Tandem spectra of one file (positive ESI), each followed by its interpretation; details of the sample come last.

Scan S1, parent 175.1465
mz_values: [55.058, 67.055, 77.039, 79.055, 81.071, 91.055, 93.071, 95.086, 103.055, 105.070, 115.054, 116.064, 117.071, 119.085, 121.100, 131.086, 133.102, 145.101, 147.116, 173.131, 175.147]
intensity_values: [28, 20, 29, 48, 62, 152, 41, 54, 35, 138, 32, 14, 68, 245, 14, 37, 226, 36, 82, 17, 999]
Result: Main product ions: 133.102 C10H13+, 119.085 C9H11+, 105.070 C8H9+, 91.055 C7H7+. The ion is C13H19+. Eluted at 643 s.

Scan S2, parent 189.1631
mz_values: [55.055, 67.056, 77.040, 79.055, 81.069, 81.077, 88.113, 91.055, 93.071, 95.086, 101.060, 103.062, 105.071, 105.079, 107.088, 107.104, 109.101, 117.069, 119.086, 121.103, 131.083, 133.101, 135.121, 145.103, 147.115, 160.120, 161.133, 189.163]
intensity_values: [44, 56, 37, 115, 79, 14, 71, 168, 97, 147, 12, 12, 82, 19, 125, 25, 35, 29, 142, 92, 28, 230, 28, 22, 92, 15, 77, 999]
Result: The ion is C14H21+. Eluted at 643 s.

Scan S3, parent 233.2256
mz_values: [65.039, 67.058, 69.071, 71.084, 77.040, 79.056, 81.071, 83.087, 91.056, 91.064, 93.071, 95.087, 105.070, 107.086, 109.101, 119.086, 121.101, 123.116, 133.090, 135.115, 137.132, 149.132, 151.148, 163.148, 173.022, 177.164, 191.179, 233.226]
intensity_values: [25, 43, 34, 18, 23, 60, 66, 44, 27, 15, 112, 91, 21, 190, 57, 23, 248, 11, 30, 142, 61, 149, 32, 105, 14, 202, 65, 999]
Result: Peaks explained: 177.164 C13H21+, 121.101 C9H13+. The ion is C17H29+. Eluted at 644 s.

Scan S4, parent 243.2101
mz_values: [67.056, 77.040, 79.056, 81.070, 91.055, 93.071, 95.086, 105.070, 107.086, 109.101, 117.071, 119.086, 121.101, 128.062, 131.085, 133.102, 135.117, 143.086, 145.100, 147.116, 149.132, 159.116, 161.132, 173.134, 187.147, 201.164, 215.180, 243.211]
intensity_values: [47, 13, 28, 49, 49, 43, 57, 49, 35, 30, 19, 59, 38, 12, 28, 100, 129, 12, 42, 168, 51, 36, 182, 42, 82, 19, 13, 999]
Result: The ion is C18H27+. Eluted at 644 s.

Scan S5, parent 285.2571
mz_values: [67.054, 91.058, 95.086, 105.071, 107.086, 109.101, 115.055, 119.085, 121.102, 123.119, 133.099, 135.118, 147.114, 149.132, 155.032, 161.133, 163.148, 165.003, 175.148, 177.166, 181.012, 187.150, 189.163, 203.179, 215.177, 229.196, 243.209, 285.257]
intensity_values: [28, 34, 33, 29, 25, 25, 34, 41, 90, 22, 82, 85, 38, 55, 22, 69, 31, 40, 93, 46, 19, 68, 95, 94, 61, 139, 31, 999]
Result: The ion is C21H33+. Eluted at 644 s.

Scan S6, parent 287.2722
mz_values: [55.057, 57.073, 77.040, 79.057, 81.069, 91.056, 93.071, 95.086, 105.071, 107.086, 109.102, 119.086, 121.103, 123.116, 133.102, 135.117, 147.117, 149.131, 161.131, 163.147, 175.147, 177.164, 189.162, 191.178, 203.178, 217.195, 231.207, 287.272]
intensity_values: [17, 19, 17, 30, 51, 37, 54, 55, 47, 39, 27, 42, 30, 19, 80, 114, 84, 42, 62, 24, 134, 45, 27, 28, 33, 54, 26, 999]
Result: The ion is C21H35+. Eluted at 644 s.

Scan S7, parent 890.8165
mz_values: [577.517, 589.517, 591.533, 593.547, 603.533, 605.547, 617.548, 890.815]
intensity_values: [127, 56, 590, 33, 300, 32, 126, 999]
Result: Main product ions: 603.533 C39H71O4+, 591.533 C38H71O4+, 577.517 C37H69O4+. Lipid: TG 53:2 (C56H104O6, [M+NH4]+). Eluted at 645 s.

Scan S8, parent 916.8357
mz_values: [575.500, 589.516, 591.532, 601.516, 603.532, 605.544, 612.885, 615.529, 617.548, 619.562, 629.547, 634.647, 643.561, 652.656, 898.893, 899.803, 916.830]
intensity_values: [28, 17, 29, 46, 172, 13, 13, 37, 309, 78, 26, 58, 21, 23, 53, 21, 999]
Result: Fragments: 634.647 C42H84NO2+, 619.562 C40H75O4+, 617.548 C40H73O4+, 603.532 C39H71O4+. Level 3: TG 55:3 | C58H106O6 | [M+NH4]+. Eluted at 646 s.

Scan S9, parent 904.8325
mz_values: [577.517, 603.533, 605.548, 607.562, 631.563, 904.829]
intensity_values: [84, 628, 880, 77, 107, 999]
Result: triacylglycerol; TG 54:2; C57H106O6; [M+NH4]+. Eluted at 651 s.

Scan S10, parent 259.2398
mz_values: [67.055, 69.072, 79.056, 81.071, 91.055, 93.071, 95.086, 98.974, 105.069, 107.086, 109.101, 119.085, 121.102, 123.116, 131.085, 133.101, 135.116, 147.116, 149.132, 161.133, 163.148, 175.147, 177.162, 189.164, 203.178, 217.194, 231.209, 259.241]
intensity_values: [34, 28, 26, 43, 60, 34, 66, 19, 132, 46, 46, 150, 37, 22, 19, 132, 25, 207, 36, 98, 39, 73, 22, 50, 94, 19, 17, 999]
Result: Fragment formulas: 147.116 C11H15+, 133.101 C10H13+, 119.085 C9H11+. The ion is C19H31+. Eluted at 656 s.

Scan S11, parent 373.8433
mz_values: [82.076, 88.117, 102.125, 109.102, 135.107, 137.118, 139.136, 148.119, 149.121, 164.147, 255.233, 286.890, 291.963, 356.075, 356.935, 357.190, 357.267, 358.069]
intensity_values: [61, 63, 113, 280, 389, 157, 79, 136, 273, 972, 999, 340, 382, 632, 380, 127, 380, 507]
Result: Unknown. Eluted at 656 s.

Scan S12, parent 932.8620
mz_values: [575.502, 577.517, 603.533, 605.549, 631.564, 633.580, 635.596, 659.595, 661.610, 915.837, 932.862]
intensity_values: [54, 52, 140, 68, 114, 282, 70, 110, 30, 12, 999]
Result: [M+NH4]+ of TG 56:2, C59H110O6 (rule-based lipid annotation). Eluted at 664 s.

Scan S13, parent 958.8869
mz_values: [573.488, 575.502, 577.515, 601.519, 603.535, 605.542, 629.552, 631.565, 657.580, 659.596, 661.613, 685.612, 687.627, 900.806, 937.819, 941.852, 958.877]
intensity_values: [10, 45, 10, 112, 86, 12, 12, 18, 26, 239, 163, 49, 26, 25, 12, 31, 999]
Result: Ion formula probably C61H116NO6+. Eluted at 665 s.

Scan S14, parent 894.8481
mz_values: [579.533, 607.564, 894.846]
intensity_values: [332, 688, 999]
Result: Fragment formulas: 607.564 C39H75O4+, 579.533 C37H71O4+. Lipid: TG 53:0 (C56H108O6, [M+NH4]+). Only the total of carbons and double bonds is known. Eluted at 669 s.

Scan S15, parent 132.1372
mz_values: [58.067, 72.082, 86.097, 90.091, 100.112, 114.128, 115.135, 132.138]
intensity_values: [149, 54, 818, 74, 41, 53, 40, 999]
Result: Likely formula C7H17NO ([M+H]+, ion C7H18NO+). Likely class: Organonitrogen compounds. Eluted at 700 s.

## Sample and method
Organism or sample type: Homo sapiens
Study design: Serum lipidomics of patients with secondary progressive multiple sclerosis (SPMS) compared with benign multiple sclerosis (BMS). The aim is to find lipid biomarkers that distinguish SPMS from BMS. Pooled plasma, lipid standards and experiment pool runs serve as controls.
Preparation in this study: Serum lipid extraction.
Method: LC-QTOF positive mode
Clinical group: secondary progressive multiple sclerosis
Material: serum
Project: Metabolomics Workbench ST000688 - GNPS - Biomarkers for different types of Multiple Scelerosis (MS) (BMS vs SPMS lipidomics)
